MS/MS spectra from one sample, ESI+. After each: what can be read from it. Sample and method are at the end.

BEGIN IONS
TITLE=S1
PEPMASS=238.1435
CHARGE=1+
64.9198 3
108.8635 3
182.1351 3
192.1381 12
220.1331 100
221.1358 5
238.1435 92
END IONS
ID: Ion C13H20NO3+, likely [M+H]+ of C13H19NO3; structure open. Estimated probability 0.81. It comes off at 159 s.
Annotated peaks: m/z 238.1435 precursor; m/z 220.1331 C13H18NO2+ (H2O lost); m/z 192.1381 C12H18NO+ (CH2O2 lost)

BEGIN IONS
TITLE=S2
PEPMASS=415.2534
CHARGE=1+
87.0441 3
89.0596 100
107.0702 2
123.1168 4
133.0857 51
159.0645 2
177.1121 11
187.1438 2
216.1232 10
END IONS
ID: [M+H]+ of C18H38O10: Nonaethylene glycol, OCCOCCOCCOCCOCCOCCOCCOCCOCCO. Class: Organooxygen compounds. Estimated probability 0.91. It comes off at 157 s.
Annotated peaks: m/z 177.1121 C8H17O4+; m/z 133.0857 C6H13O3+; m/z 123.1168 C9H15+; m/z 89.0596 C4H9O2+
Possible structures for C18H38O10 [M+H]+ (probability): 0.91 Nonaethylene glycol, OCCOCCOCCOCCOCCOCCOCCOCCOCCO; 0.09 other

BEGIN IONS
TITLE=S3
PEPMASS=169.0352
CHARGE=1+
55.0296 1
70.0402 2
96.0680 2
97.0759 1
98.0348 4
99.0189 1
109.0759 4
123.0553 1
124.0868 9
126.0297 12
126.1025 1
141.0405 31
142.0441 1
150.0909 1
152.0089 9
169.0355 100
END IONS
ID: Tentative: Uric acid (C5H4N4O3, [M+H]+), O=c1[nH]c(=O)c2[nH]c(=O)[nH]c2[nH]1, or a close isomer. Belongs to Organoheterocyclic compounds > Imidazopyrimidines. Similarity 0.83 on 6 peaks. It comes off at 25 s.
Annotated peaks: m/z 169.0355 precursor; m/z 141.0405 C4H5N4O2+ (CO lost); m/z 126.0297 C4H4N3O2+ (HNCO lost); m/z 99.0189 C3H3N2O2+ (C2H2N2O lost); m/z 98.0348 C3H4N3O+ (C2HNO2 lost); m/z 55.0296 C2H3N2+

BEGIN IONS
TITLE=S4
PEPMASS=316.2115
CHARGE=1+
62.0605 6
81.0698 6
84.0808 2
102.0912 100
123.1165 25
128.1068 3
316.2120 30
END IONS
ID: Ion C16H30NO5+, likely [M+H]+ of C16H29NO5; structure open. Class: Fatty Acyls. Estimated probability 0.91. It comes off at 123 s.
Annotated peaks: m/z 316.2120 precursor; m/z 123.1165 C9H15+; m/z 102.0912 C5H12NO+; m/z 81.0698 C6H9+; m/z 62.0605 C2H8NO+
Possible structures for C16H29NO5 [M+H]+ (probability): 0.11 COC(=O)CCC(=O)OCCN1C(C)(C)CC(O)CC1(C)C; 0.03 CC1(C)CC(OC(=O)CCCC(=O)O)CC(C)(C)N1CCO (in silico); 0.03 COC(=O)CCC(=O)OC1CC(C)(C)N(CCO)C(C)(C)C1 (in silico); 0.83 other

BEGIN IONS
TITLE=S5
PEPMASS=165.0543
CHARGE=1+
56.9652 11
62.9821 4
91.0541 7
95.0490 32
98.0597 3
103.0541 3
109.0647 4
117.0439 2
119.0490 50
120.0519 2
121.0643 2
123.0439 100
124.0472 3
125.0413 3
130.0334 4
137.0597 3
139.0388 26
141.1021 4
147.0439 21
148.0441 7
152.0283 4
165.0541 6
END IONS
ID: Composition C9H9O3+; not identified further. Estimated probability 1.00. It comes off at 22 s.
Annotated peaks: m/z 165.0541 precursor; m/z 147.0439 C9H7O2+ (H2O lost); m/z 139.0388 C7H7O3+ (C2H2 lost); m/z 123.0439 C7H7O2+ (C2H2O lost); m/z 119.0490 C8H7O+ (CH2O2 lost); m/z 109.0647 C7H9O+ (C2O2 lost); m/z 95.0490 C6H7O+ (C3H2O2 lost); m/z 91.0541 C7H7+ (C2H2O3 lost)

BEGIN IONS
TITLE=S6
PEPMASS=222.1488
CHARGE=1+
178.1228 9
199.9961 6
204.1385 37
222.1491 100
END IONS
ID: Composition C13H20NO2+; not identified further. Estimated probability 0.98. It comes off at 148 s.
Annotated peaks: m/z 222.1491 precursor; m/z 204.1385 C13H18NO+ (H2O lost); m/z 178.1228 C11H16NO+ (C2H4O lost)

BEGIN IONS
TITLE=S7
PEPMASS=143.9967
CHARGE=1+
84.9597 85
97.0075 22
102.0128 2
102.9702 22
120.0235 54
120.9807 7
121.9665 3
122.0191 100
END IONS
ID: Unassigned. It comes off at 201 s.

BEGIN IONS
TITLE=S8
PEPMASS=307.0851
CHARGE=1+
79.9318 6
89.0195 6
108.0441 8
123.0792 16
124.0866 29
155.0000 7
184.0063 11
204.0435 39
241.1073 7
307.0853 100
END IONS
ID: Ion C13H15N4O3S+, likely [M+H]+ of C13H14N4O3S; structure open. Class: Benzene and substituted derivatives. Estimated probability 0.94. It comes off at 141 s.
Annotated peaks: m/z 307.0853 precursor; m/z 241.1073 C13H13N4O+ (H2O2S lost); m/z 204.0435 C6H10N3O3S+; m/z 184.0063 C7H6NO3S+; m/z 124.0866 C6H10N3+; m/z 123.0792 C6H9N3+•; m/z 108.0441 C6H6NO+
Possible structures for C13H14N4O3S [M+H]+ (probability): 0.45 Cc1cc(C)nc(NS(=O)(=O)c2ccc(NC=O)cc2)n1; 0.11 formylsulfamethin, Cc1cc(NS(=O)(=O)c2ccc(NC=O)cc2)nc(C)n1; 0.03 C=Nc1ccc(S(=O)(=O)Nc2nc(C)cc(C)n2)cc1O (in silico); 0.41 other

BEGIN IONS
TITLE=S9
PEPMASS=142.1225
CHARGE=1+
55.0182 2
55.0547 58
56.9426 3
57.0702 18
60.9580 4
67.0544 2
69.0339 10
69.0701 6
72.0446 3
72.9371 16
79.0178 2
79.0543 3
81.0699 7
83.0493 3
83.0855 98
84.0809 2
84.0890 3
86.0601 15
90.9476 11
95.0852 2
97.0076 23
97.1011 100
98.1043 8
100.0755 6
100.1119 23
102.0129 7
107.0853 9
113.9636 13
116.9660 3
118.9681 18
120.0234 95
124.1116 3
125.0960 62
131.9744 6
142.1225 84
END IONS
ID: Composition C8H16NO+; not identified further. Estimated probability 0.99. It comes off at 153 s.
Annotated peaks: m/z 142.1225 precursor; m/z 125.0960 C8H13O+ (NH3 lost); m/z 107.0853 C8H11+ (H2O + NH3 lost); m/z 100.1119 C6H14N+ (C2H2O lost); m/z 100.0755 C5H10NO+ (C3H6 lost); m/z 97.1011 C7H13+ (CH3NO lost); m/z 86.0601 C4H8NO+ (C4H8 lost); m/z 83.0855 C6H11+ (C2H5NO lost); m/z 81.0699 C6H9+ (C2H7NO lost); m/z 69.0701 C5H9+ (C3H7NO lost); m/z 69.0339 C4H5O+ (C4H11N lost); m/z 57.0702 C4H9+ (C4H7NO lost); m/z 55.0547 C4H7+ (C4H9NO lost)

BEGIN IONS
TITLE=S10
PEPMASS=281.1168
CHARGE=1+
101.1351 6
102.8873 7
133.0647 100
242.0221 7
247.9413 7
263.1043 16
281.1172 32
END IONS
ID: Composition C18H17O3+; not identified further. Estimated probability 0.99. It comes off at 211 s.
Annotated peaks: m/z 281.1172 precursor; m/z 133.0647 C9H9O+
Possible structures for C18H18O4 [M+H-H2O]+ (probability): 0.30 Enterolactone, O=C1OCC(Cc2cccc(O)c2)C1Cc1cccc(O)c1; 0.70 other

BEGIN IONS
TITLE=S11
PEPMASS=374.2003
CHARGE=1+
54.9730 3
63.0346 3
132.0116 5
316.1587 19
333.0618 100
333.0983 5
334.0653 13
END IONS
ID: Unassigned. It comes off at 218 s.

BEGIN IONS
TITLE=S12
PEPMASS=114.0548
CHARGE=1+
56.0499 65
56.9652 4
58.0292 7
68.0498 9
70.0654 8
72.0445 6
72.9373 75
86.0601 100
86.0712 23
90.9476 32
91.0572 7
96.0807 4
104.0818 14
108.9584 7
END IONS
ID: Composition C5H8NO2+; not identified further. Estimated probability 1.00. It comes off at 27 s.
Annotated peaks: m/z 86.0601 C4H8NO+ (CO lost); m/z 72.0445 C3H6NO+ (C2H2O lost); m/z 70.0654 C4H8N+ (CO2 lost); m/z 68.0498 C4H6N+ (CH2O2 lost); m/z 58.0292 C2H4NO+ (C3H4O lost); m/z 56.0499 C3H6N+ (C2H2O2 lost)

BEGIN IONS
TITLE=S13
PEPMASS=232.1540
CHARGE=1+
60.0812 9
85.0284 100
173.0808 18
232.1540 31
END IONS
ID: Composition C11H22NO4+; not identified further. Class: Fatty Acyls. Estimated probability 1.00. It comes off at 38 s.
Annotated peaks: m/z 232.1540 precursor; m/z 173.0808 C8H13O4+ (C3H9N lost); m/z 85.0284 C4H5O2+; m/z 60.0812 C3H10N+

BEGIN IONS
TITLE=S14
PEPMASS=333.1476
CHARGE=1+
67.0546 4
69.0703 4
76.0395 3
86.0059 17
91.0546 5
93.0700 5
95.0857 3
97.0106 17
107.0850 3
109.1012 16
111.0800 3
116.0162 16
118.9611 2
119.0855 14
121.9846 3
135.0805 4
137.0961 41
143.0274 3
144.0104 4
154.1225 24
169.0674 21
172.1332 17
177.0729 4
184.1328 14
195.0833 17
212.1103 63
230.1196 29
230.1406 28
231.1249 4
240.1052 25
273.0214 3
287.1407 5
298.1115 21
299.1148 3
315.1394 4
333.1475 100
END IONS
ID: Ion C14H25N2O5S+, likely [M+H]+ of C14H24N2O5S; structure open. Class: Carboxylic acids and derivatives. Estimated probability 0.90. It comes off at 184 s.
Annotated peaks: m/z 333.1475 precursor; m/z 298.1115 C14H20NO4S+ (H2O + NH3 lost); m/z 240.1052 C12H18NO2S+ (C2H7NO3 lost); m/z 230.1406 C14H18N2O+•; m/z 212.1103 C11H18NOS+; m/z 195.0833 C11H15OS+; m/z 184.1328 C10H18NO2+; m/z 177.0729 C11H13S+; m/z 172.1332 C9H18NO2+; m/z 169.0674 C9H13OS+; m/z 154.1225 C9H16NO+; m/z 144.0104 C5H6NO2S+; m/z 143.0274 C5H7N2OS+; m/z 137.0961 C9H13O+; m/z 135.0805 C9H11O+; m/z 119.0855 C9H11+; m/z 116.0162 C4H6NOS+; m/z 111.0800 C7H11O+; m/z 109.1012 C8H13+; m/z 107.0850 C8H11+; m/z 97.0106 C5H5S+; m/z 95.0857 C7H11+; m/z 93.0700 C7H9+; m/z 91.0546 C7H7+; m/z 86.0059 C3H4NS+; m/z 76.0395 C2H6NO2+; m/z 69.0703 C5H9+; m/z 67.0546 C5H7+
Possible structures for C14H24N2O5S [M+H]+ (probability): 0.17 O=C(O)CCCCCCCC1NC(C(=O)NCC(=O)O)CS1 (in silico); 0.83 other

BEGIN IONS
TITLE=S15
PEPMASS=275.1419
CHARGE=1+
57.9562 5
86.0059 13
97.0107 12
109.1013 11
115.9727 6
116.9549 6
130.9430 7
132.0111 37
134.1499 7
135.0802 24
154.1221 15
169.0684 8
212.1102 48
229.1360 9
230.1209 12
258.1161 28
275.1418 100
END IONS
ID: Ion C12H23N2O3S+, likely [M+H]+ of C12H22N2O3S; structure open. Class: Carboxylic acids and derivatives. Estimated probability 0.78. It comes off at 132 s.
Annotated peaks: m/z 275.1418 precursor; m/z 258.1161 C12H20NO3S+ (NH3 lost); m/z 230.1209 C11H20NO2S+ (CH3NO lost); m/z 229.1360 C11H21N2OS+ (CH2O2 lost); m/z 212.1102 C11H18NOS+ (CH5NO2 lost); m/z 169.0684 C9H13OS+; m/z 154.1221 C9H16NO+; m/z 135.0802 C9H11O+; m/z 132.0111 C4H6NO2S+; m/z 109.1013 C8H13+; m/z 97.0107 C5H5S+; m/z 86.0059 C3H4NS+
Possible structures for C12H22N2O3S [M+H]+ (probability): 0.13 NC(=O)CCCCCCCC1NC(C(=O)O)CS1 (in silico); 0.87 other

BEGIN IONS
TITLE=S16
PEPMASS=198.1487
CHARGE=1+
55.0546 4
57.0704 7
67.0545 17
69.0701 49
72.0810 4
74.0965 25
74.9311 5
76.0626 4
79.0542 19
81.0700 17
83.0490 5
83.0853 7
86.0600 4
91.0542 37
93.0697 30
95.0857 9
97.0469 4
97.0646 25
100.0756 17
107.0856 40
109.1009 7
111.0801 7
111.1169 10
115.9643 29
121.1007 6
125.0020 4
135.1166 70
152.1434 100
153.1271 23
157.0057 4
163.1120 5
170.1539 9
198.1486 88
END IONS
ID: Composition C11H20NO2+; not identified further. Estimated probability 0.96. It comes off at 212 s.
Annotated peaks: m/z 198.1486 precursor; m/z 170.1539 C10H20NO+ (CO lost); m/z 163.1120 C11H15O+ (H2O + NH3 lost); m/z 153.1271 C10H17O+ (CH3NO lost); m/z 152.1434 C10H18N+ (CH2O2 lost); m/z 135.1166 C10H15+ (CH5NO2 lost); m/z 121.1007 C9H13+ (C2H7NO2 lost); m/z 111.1169 C8H15+ (C3H5NO2 lost); m/z 111.0801 C7H11O+ (C4H9NO lost); m/z 109.1009 C8H13+ (C3H7NO2 lost); m/z 107.0856 C8H11+ (C3H9NO2 lost); m/z 100.0756 C5H10NO+ (C6H10O lost); m/z 97.0646 C6H9O+; m/z 95.0857 C7H11+; m/z 93.0697 C7H9+; m/z 91.0542 C7H7+; m/z 83.0853 C6H11+; m/z 83.0490 C5H7O+; m/z 81.0700 C6H9+; m/z 79.0542 C6H7+; m/z 74.0965 C4H12N+; m/z 72.0810 C4H10N+; m/z 69.0701 C5H9+; m/z 67.0545 C5H7+; m/z 57.0704 C4H9+; m/z 55.0546 C4H7+

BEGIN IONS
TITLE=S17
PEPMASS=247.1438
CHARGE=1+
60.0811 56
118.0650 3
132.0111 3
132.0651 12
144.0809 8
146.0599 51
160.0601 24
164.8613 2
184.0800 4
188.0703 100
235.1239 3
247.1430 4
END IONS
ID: Composition C14H19N2O2+; not identified further. Class: Carboxylic acids and derivatives. Estimated probability 1.00. It comes off at 76 s.
Annotated peaks: m/z 247.1430 precursor; m/z 188.0703 C11H10NO2+ (C3H9N lost); m/z 146.0599 C9H8NO+; m/z 144.0809 C10H10N+; m/z 60.0811 C3H10N+

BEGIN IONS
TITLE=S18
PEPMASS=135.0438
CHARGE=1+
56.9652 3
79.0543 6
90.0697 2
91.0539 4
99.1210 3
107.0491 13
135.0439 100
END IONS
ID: Composition C8H7O2+; not identified further. Estimated probability 1.00. It comes off at 145 s.
Annotated peaks: m/z 135.0439 precursor; m/z 107.0491 C7H7O+ (CO lost); m/z 91.0539 C7H7+ (CO2 lost); m/z 79.0543 C6H7+ (C2O2 lost)
Possible structures (probability): 0.23 Mandelic acid, O=C(O)C(O)c1ccccc1 as [M+H-H2O]+; 0.04 6-Methylsalicylic acid, Cc1cccc(O)c1C(=O)O as [M+H-H2O]+; 0.04 Phthalaldehyde, O=Cc1ccccc1C=O as [M+H]+; 0.04 4-Methylsalicylic acid, Cc1ccc(C(=O)O)c(O)c1 as [M+H-H2O]+; 0.03 Phthalide, O=C1OCc2ccccc21 as [M+H]+; 0.62 other

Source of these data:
Organism: Homo sapiens
Acquired on: Q Exactive
Material: blood plasma
Time: Visit1
Sampling clock time: 17:20
Method: C18 positive mode Q Exactive
Clinical group: sleep deprivation
Extract: methanol-water (4:1)
Dataset: ONR Primary - Human-Plasma
Keywords: GNPS, metabolomics, sleep, humans
Repository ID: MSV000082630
